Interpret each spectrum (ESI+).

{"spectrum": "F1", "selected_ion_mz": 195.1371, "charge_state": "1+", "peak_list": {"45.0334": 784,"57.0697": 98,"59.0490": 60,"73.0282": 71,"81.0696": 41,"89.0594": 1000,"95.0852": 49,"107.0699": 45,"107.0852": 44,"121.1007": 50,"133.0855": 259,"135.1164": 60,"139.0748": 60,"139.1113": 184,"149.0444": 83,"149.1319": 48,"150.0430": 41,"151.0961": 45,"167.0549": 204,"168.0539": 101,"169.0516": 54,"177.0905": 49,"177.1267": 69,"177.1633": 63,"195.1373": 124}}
Ion C12H19O2+, likely [M+H]+ of C12H18O2; structure open. Retention time: 0.3 min.
Annotated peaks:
  195.1373 precursor
  177.1267 C12H17O+ loss of H2O
  149.1319 C11H17+ loss of CH2O2
  139.1113 C9H15O+ loss of C3H4O
  139.0748 C8H11O2+ loss of C4H8
  135.1164 C10H15+ loss of C2H4O2
  121.1007 C9H13+ loss of C3H6O2
  107.0852 C8H11+ loss of C4H8O2
  95.0852 C7H11+
  81.0696 C6H9+
  73.0282 C3H5O2+
  59.0490 C3H7O+
  57.0697 C4H9+
  45.0334 C2H5O+

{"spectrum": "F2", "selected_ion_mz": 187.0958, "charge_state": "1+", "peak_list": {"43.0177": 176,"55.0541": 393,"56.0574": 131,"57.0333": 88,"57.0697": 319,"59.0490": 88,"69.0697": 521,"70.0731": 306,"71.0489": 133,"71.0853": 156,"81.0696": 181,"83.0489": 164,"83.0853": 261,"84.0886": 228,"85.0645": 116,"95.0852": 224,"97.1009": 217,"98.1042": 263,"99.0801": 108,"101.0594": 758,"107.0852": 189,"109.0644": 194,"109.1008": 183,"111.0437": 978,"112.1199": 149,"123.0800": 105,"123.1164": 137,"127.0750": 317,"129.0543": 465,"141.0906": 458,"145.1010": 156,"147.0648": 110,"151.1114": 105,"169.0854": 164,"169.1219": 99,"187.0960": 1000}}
Ion formula C9H15O4+; adduct and structure open. Retention time: 0.3 min.
Annotated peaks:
  187.0960 precursor
  169.0854 C9H13O3+ loss of H2O
  147.0648 C6H11O4+ loss of C3H4
  141.0906 C8H13O2+ loss of CH2O2
  129.0543 C6H9O3+ loss of C3H6O
  127.0750 C7H11O2+ loss of C2H4O2
  123.0800 C8H11O+ loss of CH2O2 + H2O
  111.0437 C6H7O2+ loss of C3H8O2
  109.1008 C8H13+ loss of CH2O4
  109.0644 C7H9O+ loss of C2H6O3
  107.0852 C8H11+ loss of CH4O4
  101.0594 C5H9O2+ loss of C4H6O2
  99.0801 C6H11O+ loss of C3H4O3
  97.1009 C7H13+ loss of C2H2O4
  95.0852 C7H11+ loss of C2H4O4
  85.0645 C5H9O+
  83.0853 C6H11+
  83.0489 C5H7O+
  81.0696 C6H9+
  71.0853 C5H11+
  71.0489 C4H7O+
  69.0697 C5H9+
  59.0490 C3H7O+
  57.0697 C4H9+
  57.0333 C3H5O+
  55.0541 C4H7+
  43.0177 C2H3O+

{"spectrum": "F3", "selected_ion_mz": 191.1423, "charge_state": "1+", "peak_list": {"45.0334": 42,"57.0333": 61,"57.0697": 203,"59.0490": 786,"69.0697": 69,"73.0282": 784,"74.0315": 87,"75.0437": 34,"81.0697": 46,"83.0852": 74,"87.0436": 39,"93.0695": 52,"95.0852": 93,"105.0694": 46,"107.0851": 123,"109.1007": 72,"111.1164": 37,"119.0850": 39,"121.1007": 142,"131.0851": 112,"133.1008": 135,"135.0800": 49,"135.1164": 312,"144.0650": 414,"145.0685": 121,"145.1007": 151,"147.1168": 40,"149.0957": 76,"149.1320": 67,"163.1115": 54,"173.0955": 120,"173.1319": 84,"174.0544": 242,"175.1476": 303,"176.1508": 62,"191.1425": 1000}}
Ion formula C13H19O+; adduct and structure open. Retention time: 0.3 min.
Annotated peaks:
  191.1425 precursor
  173.1319 C13H17+ loss of H2O
  163.1115 C11H15O+ loss of C2H4
  149.1320 C11H17+ loss of C2H2O
  149.0957 C10H13O+ loss of C3H6
  147.1168 C11H15+ loss of C2H4O
  145.1007 C11H13+ loss of C2H6O
  135.1164 C10H15+ loss of C3H4O
  135.0800 C9H11O+ loss of C4H8
  131.0851 C10H11+ loss of C3H8O
  121.1007 C9H13+ loss of C4H6O
  119.0850 C9H11+ loss of C4H8O
  111.1164 C8H15+ loss of C5H4O
  109.1007 C8H13+ loss of C5H6O
  107.0851 C8H11+ loss of C5H8O
  105.0694 C8H9+ loss of C5H10O
  95.0852 C7H11+ loss of C6H8O
  93.0695 C7H9+ loss of C6H10O
  83.0852 C6H11+
  81.0697 C6H9+
  69.0697 C5H9+
  59.0490 C3H7O+
  57.0697 C4H9+
  57.0333 C3H5O+
  45.0334 C2H5O+

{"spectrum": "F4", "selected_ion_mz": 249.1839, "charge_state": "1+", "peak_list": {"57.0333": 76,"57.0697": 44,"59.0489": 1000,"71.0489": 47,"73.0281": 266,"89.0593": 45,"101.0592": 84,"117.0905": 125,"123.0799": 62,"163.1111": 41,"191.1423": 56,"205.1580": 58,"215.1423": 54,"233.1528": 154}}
Ion formula C16H25O2+; adduct and structure open. Retention time: 0.3 min.
Annotated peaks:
  233.1528 C15H21O2+ loss of CH4
  215.1423 C15H19O+ loss of CH6O
  205.1580 C14H21O+ loss of C2H4O
  191.1423 C13H19O+ loss of C3H6O
  163.1111 C11H15O+ loss of C5H10O
  123.0799 C8H11O+
  117.0905 C6H13O2+
  101.0592 C5H9O2+
  73.0281 C3H5O2+
  71.0489 C4H7O+
  59.0489 C3H7O+
  57.0697 C4H9+
  57.0333 C3H5O+

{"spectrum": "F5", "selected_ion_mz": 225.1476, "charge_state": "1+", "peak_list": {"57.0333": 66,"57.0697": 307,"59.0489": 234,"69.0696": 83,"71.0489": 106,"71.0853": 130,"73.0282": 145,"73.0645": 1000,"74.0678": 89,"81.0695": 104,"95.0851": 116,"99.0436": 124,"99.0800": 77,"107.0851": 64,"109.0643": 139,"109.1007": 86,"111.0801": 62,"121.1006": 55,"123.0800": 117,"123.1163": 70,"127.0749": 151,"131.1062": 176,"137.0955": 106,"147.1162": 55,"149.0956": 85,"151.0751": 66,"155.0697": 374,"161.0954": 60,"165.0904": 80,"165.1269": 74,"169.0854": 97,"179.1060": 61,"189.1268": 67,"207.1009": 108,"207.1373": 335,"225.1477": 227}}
Ion formula C13H21O3+; adduct and structure open. Retention time: 0.3 min.
Annotated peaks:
  225.1477 precursor
  207.1373 C13H19O2+ loss of H2O
  189.1268 C13H17O+ loss of 2 H2O
  179.1060 C11H15O2+ loss of C2H6O
  169.0854 C9H13O3+ loss of C4H8
  165.1269 C11H17O+ loss of C2H4O2
  165.0904 C10H13O2+ loss of C3H8O
  161.0954 C11H13O+ loss of C2H8O2
  155.0697 C8H11O3+ loss of C5H10
  151.0751 C9H11O2+ loss of C4H10O
  149.0956 C10H13O+ loss of C3H8O2
  147.1162 C11H15+ loss of C2H6O3
  137.0955 C9H13O+ loss of C4H8O2
  131.1062 C7H15O2+ loss of C6H6O
  127.0749 C7H11O2+ loss of C6H10O
  123.1163 C9H15+
  123.0800 C8H11O+
  121.1006 C9H13+
  111.0801 C7H11O+
  109.1007 C8H13+
  109.0643 C7H9O+
  107.0851 C8H11+
  99.0800 C6H11O+
  99.0436 C5H7O2+
  95.0851 C7H11+
  81.0695 C6H9+
  73.0645 C4H9O+
  73.0282 C3H5O2+
  71.0853 C5H11+
  71.0489 C4H7O+
  69.0696 C5H9+
  59.0489 C3H7O+
  57.0697 C4H9+
  57.0333 C3H5O+

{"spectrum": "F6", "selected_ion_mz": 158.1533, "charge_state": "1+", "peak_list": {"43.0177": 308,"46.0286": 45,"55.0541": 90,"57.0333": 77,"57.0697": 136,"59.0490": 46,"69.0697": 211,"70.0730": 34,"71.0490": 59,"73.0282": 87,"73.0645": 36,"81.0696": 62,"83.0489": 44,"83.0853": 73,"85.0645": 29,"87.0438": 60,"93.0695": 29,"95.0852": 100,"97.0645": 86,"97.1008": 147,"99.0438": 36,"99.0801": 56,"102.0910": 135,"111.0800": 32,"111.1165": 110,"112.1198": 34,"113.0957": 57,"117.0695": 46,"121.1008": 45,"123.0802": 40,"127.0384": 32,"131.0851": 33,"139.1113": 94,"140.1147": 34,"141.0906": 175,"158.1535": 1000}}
Ion C9H20NO+, likely [M+H]+ of C9H19NO; structure open. Retention time: 0.3 min.
Annotated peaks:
  158.1535 precursor
  113.0957 C7H13O+ loss of C2H7N
  111.1165 C8H15+ loss of CH5NO
  102.0910 C5H12NO+ loss of C4H8
  99.0801 C6H11O+ loss of C3H9N
  97.1008 C7H13+ loss of C2H7NO
  95.0852 C7H11+ loss of C2H9NO
  85.0645 C5H9O+ loss of C4H11N
  83.0853 C6H11+ loss of C3H9NO
  83.0489 C5H7O+ loss of C4H13N
  81.0696 C6H9+ loss of C3H11NO
  73.0645 C4H9O+ loss of C5H11N
  71.0490 C4H7O+ loss of C5H13N
  69.0697 C5H9+ loss of C4H11NO
  59.0490 C3H7O+ loss of C6H13N
  57.0697 C4H9+
  57.0333 C3H5O+
  55.0541 C4H7+
  46.0286 CH4NO+
  43.0177 C2H3O+

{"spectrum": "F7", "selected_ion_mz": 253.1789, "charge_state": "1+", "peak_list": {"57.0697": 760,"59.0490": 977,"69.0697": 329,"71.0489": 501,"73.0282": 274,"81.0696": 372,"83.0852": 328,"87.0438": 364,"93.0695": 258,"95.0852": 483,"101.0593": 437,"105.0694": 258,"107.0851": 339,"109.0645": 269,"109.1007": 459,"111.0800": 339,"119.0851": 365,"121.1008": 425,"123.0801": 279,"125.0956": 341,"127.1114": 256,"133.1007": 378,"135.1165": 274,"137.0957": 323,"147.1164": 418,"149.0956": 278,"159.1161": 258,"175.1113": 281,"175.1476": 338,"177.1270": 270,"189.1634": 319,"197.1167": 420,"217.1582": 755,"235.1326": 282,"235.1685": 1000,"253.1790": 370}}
Ion C15H25O3+, likely [M+H]+ of C15H24O3; structure open. Retention time: 0.3 min.
Annotated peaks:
  253.1790 precursor
  235.1685 C15H23O2+ loss of H2O
  217.1582 C15H21O+ loss of 2 H2O
  197.1167 C11H17O3+ loss of C4H8
  189.1634 C14H21+ loss of CH2O2 + H2O
  177.1270 C12H17O+ loss of C3H8O2
  175.1476 C13H19+ loss of C2H6O3
  175.1113 C12H15O+ loss of C3H10O2
  159.1161 C12H15+ loss of C3H10O3
  149.0956 C10H13O+
  147.1164 C11H15+
  137.0957 C9H13O+
  135.1165 C10H15+
  127.1114 C8H15O+
  125.0956 C8H13O+
  123.0801 C8H11O+
  121.1008 C9H13+
  119.0851 C9H11+
  111.0800 C7H11O+
  109.1007 C8H13+
  109.0645 C7H9O+
  107.0851 C8H11+
  105.0694 C8H9+
  101.0593 C5H9O2+
  95.0852 C7H11+
  93.0695 C7H9+
  87.0438 C4H7O2+
  83.0852 C6H11+
  81.0696 C6H9+
  73.0282 C3H5O2+
  71.0489 C4H7O+
  69.0697 C5H9+
  59.0490 C3H7O+
  57.0697 C4H9+

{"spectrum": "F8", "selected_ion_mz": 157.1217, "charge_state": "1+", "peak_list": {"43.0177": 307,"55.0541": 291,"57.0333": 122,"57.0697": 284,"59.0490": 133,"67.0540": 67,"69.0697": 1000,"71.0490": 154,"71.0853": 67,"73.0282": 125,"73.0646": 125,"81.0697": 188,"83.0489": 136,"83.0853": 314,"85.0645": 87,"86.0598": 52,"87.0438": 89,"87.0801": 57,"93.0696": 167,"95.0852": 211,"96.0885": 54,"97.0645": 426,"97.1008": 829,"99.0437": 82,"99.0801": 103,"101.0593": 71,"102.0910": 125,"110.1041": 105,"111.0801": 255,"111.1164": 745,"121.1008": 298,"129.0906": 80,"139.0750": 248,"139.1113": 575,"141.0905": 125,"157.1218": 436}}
Ion C9H17O2+, likely [M+H]+ of C9H16O2; structure open. Retention time: 0.3 min.
Annotated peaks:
  157.1218 precursor
  141.0905 C8H13O2+ loss of CH4
  139.1113 C9H15O+ loss of H2O
  129.0906 C7H13O2+ loss of C2H4
  121.1008 C9H13+ loss of 2 H2O
  111.1164 C8H15+ loss of CH2O2
  111.0801 C7H11O+ loss of C2H6O
  101.0593 C5H9O2+ loss of C4H8
  99.0801 C6H11O+ loss of C3H6O
  99.0437 C5H7O2+ loss of C4H10
  97.1008 C7H13+ loss of C2H4O2
  97.0645 C6H9O+ loss of C3H8O
  95.0852 C7H11+ loss of C2H6O2
  93.0696 C7H9+ loss of C2H8O2
  87.0801 C5H11O+ loss of C4H6O
  87.0438 C4H7O2+ loss of C5H10
  85.0645 C5H9O+ loss of C4H8O
  83.0853 C6H11+ loss of C3H6O2
  83.0489 C5H7O+ loss of C4H10O
  81.0697 C6H9+ loss of C3H8O2
  73.0646 C4H9O+ loss of C5H8O
  73.0282 C3H5O2+ loss of C6H12
  71.0853 C5H11+ loss of C4H6O2
  71.0490 C4H7O+ loss of C5H10O
  69.0697 C5H9+ loss of C4H8O2
  67.0540 C5H7+ loss of C4H10O2
  59.0490 C3H7O+ loss of C6H10O
  57.0697 C4H9+
  57.0333 C3H5O+
  55.0541 C4H7+
  43.0177 C2H3O+

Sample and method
Species: Archangium primigenium
Acquired on: Orbitrap Fusion
Method: Orbitrap Fusion
Title: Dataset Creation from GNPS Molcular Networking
